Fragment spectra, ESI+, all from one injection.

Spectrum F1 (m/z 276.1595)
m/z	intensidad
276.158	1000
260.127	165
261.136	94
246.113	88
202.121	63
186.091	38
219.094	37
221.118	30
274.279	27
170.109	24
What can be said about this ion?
The ion is C16H22NO3+. tR 5.7 min.

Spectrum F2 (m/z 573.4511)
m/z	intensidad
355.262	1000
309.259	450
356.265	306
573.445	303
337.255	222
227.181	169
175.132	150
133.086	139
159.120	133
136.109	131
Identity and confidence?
The ion is C36H61O5+. tR 8.9 min.

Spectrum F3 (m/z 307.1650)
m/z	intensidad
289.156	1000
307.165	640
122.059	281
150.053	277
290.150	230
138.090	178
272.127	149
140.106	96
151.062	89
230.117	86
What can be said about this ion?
C16H23N2O4+; most likely C16H22N2O4 as [M+H]+. No structure assigned. tR 3.4 min.

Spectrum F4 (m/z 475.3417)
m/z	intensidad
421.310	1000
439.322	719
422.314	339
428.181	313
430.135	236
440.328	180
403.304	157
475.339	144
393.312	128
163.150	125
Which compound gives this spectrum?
The ion is C29H47O5+. tR 5.1 min.

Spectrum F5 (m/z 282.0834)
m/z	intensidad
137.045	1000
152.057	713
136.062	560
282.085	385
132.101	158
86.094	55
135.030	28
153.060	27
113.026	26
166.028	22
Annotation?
C10H12N5O5+; most likely C10H11N5O5 as [M+H]+. No structure assigned. tR 0.5 min.

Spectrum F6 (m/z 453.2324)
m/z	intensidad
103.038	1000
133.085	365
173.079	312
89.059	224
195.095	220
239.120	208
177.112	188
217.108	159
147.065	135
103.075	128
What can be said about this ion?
The ion is C20H37O11+. tR 3.4 min.

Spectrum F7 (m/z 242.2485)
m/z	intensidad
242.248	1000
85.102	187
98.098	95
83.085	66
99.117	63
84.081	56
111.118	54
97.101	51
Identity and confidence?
The ion is C15H32NO+. tR 7.6 min.
Ranked candidates for C15H31NO [M+H]+: octapinol, CCCC(CCC)CC1CCN(CCO)CC1: 14% | 6-Acetamidotridecane, CCCCCCCC(CCCCC)NC(C)=O: 4% | other: 82%

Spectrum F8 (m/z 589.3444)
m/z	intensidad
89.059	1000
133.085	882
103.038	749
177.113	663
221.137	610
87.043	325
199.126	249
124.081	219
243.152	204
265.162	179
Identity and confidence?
C26H53O14+; most likely C26H52O14 as [M+H]+. No structure assigned. tR 3.6 min.
Ranked candidates for C26H52O14 [M+H]+: COC(=O)CCOCCOCCOCCOCCOCCOCCOCCOCCOCCOCCOCCO: 6% | CCOC(=O)COCCOCCOCCOCCOCCOCCOCCOCCOCCOCCOCCO (in silico): 5% | other: 89%

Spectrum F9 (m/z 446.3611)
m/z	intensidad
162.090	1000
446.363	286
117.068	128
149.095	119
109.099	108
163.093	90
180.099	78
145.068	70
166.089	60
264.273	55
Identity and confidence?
The ion is C28H48NO3+. tR 7.9 min.

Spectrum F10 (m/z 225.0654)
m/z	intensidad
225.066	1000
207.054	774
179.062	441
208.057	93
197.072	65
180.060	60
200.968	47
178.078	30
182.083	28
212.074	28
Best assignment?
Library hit: phenazine-1-carboxylic acid; C13H8N2O2; [M+H]+; O=C(O)c1cccc2nc3ccccc3nc12. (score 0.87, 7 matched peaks). tR 4.0 min.

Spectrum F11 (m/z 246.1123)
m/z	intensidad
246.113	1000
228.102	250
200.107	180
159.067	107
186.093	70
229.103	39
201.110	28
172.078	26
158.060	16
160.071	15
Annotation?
The ion is C14H16NO3+. Class: Quinolines and derivatives. tR 2.7 min.

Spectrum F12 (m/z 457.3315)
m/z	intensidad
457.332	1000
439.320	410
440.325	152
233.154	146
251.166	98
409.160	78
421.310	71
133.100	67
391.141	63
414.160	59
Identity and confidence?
The ion is C29H45O4+. tR 5.0 min.

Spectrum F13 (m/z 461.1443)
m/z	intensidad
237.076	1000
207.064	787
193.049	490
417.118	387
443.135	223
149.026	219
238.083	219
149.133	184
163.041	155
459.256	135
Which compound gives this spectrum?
The ion is C23H25O10+. tR 4.7 min.
Ranked candidates for C23H24O10 [M+H]+: COCCOC(=O)c1ccc(C(=O)OCCOC(=O)c2ccc(C(=O)OCCO)cc2)cc1: 15% | O=C(O)c1ccc(C(=O)OCCOCCOC(=O)c2ccc(C(=O)OCCCO)cc2)cc1: 6% | other: 79%

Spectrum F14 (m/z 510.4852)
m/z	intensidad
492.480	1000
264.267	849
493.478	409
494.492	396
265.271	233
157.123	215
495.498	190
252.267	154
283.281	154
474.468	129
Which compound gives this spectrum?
ceramide; Cer 18:1;O2/14:0; C32H63NO3; [M+H]+. tR 9.3 min.

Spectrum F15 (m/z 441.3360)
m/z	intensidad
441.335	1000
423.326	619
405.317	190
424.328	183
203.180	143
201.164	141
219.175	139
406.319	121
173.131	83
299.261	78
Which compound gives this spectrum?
The ion is C29H45O3+. tR 5.5 min.

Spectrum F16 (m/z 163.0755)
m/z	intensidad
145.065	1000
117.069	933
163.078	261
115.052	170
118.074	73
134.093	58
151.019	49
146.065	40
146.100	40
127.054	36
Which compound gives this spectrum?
C10H11O2+; most likely C10H10O2 as [M+H]+. No structure assigned. tR 0.9 min.

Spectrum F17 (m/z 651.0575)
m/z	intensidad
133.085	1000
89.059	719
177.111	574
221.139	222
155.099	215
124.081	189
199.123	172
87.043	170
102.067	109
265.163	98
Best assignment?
Formula only (level 4): C24H18BrF3N8O6, [M+H]+. tR 4.0 min.

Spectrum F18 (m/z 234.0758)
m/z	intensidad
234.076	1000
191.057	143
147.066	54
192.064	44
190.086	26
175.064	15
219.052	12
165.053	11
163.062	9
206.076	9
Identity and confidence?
C12H12NO4+; most likely C12H11NO4 as [M+H]+. No structure assigned. tR 2.2 min.
Ranked candidates for C12H11NO4 [M+H]+: 2,6-dimethoxyquinoline-4-carboxylic acid, COc1ccc2nc(OC)cc(C(=O)O)c2c1: 20% | 7-methoxy-1-methyl-4-oxoquinoline-2-carboxylic acid, COc1ccc2c(=O)cc(C(=O)O)n(C)c2c1: 5% | other: 75%

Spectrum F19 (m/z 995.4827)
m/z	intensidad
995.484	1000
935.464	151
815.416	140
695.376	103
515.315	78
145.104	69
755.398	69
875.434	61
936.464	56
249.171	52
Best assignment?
The ion is C48H76NaO20+. tR 6.5 min.

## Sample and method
Sample origin: Homo sapiens
Acquired on: maXis impact HD
Study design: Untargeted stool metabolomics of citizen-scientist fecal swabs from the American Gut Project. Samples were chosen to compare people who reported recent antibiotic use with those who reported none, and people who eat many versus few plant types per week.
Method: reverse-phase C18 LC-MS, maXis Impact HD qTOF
Extract: 90% ethanol-water
Material: stool (fecal swab)
Data set: American Gut Phase 1 - Metabolomics
Keywords: human, stool, fecal, metabolome
